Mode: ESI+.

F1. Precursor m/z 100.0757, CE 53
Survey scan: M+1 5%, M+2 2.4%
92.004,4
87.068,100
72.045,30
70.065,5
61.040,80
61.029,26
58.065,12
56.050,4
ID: Fragments: 72.045 C3H6NO+, 70.065 C4H8N+, 58.065 C3H8N+. Composition C5H10NO+; not identified further. Confidence 0.90. Retention 1063 s.

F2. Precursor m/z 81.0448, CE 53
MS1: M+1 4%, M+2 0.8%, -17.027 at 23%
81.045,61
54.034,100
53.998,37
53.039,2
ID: Composition C4H5N2+; not identified further. Possibly formed in the source. Confidence 1.00. Retention 1066 s.

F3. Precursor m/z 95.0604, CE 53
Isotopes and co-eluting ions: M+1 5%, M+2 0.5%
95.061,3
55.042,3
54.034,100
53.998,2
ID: Composition C5H7N2+; not identified further. Confidence 1.00. Retention 1066 s.

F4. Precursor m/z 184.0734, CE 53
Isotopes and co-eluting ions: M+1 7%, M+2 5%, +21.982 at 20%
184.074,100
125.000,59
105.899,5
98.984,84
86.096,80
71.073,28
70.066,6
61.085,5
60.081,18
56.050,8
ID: Composition C5H15NO4P+; not identified further. Confidence 1.00. Retention 1066 s.

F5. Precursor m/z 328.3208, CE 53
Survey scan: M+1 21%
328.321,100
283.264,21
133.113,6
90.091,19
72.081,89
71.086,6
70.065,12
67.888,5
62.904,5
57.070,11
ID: Likely formula C20H41NO2 ([M+H]+, ion C20H42NO2+). Likely class: Fatty Acyls. Confidence 0.97. Retention 1067 s.
Structure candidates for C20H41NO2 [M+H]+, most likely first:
- 2-(dimethylamino)ethyl hexadecanoate, CCCCCCCCCCCCCCCC(=O)OCCN(C)C (16%)
- 1-(dimethylamino)ethyl hexadecanoate, CCCCCCCCCCCCCCCC(=O)OC(C)N(C)C (9%)
- other (75%)

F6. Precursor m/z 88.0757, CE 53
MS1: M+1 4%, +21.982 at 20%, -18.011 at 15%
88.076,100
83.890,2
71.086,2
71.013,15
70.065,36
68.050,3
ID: Likely formula C4H9NO ([M+H]+, ion C4H10NO+). Confidence 0.92. Retention 1069 s.
Structure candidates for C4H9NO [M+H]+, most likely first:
- 2-(1-Aziridinyl)ethanol, OCCN1CC1 (15%)
- pyrrolidin-3-ol, OC1CCNC1 (6%)
- Morpholine, C1COCCN1 (6%)
- 3-aminobutan-2-one, CC(=O)C(C)N (4%)
- other (69%)

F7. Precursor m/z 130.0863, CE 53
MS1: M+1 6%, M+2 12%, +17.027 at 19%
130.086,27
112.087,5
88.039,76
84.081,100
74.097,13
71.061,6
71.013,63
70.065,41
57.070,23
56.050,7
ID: Likely formula C6H11NO2 ([M+H]+, ion C6H12NO2+). Likely class: Carboxylic acids and derivatives. Confidence 0.99. Retention 1072 s.
Structure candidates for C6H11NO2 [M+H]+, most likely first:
- Pipecolic acid, O=C(O)C1CCCCN1 (34%)
- 2-iminohexanoic acid, CCCCC(=N)C(=O)O (4%)
- other (62%)

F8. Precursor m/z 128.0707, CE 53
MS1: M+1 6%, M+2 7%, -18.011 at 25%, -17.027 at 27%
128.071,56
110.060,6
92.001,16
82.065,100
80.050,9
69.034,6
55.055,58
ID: Composition C6H10NO2+; not identified further. Confidence 1.00. Retention 1075 s.

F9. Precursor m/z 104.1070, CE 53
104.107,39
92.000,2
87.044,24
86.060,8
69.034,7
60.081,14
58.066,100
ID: Composition C5H14NO+; not identified further. Likely class: Organonitrogen compounds. Confidence 1.00. Retention 1076 s.

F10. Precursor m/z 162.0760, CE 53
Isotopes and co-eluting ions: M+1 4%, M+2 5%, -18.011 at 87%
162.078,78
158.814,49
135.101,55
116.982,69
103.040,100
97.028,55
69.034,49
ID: Composition C6H12NO4+; not identified further. Confidence 0.91. Retention 1076 s.

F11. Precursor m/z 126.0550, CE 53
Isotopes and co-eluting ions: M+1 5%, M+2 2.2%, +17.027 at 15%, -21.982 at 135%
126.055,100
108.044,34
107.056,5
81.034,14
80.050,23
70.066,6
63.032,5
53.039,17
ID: Likely formula C6H7NO2 ([M+H]+, ion C6H8NO2+). Confidence 0.96. Retention 1079 s.
Structure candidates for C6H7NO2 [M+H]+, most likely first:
- 4-Aminocatechol, Nc1ccc(O)c(O)c1 (6%)
- 3-aminobenzene-1,2-diol, Nc1cccc(O)c1O (4%)
- other (90%)

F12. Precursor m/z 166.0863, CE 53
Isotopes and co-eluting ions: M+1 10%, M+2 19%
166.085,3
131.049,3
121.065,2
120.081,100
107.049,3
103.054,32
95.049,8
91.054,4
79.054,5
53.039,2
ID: Losses: CH2O2 (formic acid (or H2O + CO)) to 120.081, C2H5NO2 (glycine) to 91.054. Characteristic ions: 120.081 phenylalanine immonium, 91.054 benzyl/tropylium. Neutral formula C9H11NO2 ([M+H]+); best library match Phenylalanine, SMILES NC(Cc1ccccc1)C(=O)O. Compound class: Organic acids and derivatives > Carboxylic acids and derivatives. Retention 1082 s.

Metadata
Sample origin: Mus musculus
Mass spectrometer: Thermo Q Exactive Orbitrap
Preparation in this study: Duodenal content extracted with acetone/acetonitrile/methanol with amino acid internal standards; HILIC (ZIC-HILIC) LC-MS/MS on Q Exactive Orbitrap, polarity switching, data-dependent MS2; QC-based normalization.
Material: duodenum intestinal content
Time: 4 h after injection
Treatment: vehicle (saline)
Sample: treatment group: Vehicle; sample source: Intestinal content
Study: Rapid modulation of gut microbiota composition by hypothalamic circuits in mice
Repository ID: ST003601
